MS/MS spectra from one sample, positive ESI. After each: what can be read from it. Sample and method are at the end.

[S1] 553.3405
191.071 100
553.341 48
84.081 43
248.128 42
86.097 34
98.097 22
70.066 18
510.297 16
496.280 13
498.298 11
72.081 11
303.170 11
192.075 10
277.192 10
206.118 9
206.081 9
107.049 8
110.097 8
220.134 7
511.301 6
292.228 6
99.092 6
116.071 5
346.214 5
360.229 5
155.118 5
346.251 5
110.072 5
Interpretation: Fragment formulas: 248.128 C14H18NO3+, 191.071 C11H11O3+, 98.097 C6H12N+, 86.097 C5H12N+, 84.081 C5H10N+, 70.066 C4H8N+. Ion C31H45N4O5+, likely [M+H]+ of C31H44N4O5; structure open. (p = 0.93). Retention time: 164 s.

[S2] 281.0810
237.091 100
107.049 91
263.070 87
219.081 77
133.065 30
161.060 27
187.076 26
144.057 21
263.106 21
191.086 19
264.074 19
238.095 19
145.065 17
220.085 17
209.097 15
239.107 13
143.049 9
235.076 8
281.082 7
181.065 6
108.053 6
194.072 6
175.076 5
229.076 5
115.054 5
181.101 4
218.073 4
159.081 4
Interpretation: The ion is C17H13O4+. (p = 1.00). Retention time: 164 s.

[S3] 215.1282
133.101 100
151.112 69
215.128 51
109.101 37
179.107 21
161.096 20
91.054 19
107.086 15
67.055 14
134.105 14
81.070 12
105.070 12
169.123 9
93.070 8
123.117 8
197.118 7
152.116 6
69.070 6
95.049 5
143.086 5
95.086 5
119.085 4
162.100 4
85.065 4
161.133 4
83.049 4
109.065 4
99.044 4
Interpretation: The ion is C11H19O4+. (p = 1.00). Retention time: 163 s.

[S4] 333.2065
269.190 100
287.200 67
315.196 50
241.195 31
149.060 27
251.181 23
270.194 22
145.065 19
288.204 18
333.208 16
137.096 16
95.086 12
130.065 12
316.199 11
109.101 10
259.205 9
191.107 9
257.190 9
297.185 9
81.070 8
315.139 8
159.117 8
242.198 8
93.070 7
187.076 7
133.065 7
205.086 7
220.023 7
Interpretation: The ion is C20H29O4+. (p = 1.00). Retention time: 163 s.

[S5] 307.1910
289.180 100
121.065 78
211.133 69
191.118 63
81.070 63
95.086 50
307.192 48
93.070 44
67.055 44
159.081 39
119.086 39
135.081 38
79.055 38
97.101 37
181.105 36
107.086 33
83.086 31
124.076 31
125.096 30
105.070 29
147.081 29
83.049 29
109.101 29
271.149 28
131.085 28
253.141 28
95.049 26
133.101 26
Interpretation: The ion is C18H27O4+. (p = 0.97). Retention time: 165 s.

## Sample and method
Organism or sample type: Mus musculus
Mass spectrometer: Q Exactive
Sample: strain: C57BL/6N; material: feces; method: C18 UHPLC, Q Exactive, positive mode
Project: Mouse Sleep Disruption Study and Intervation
Tags: Sleep Disruption
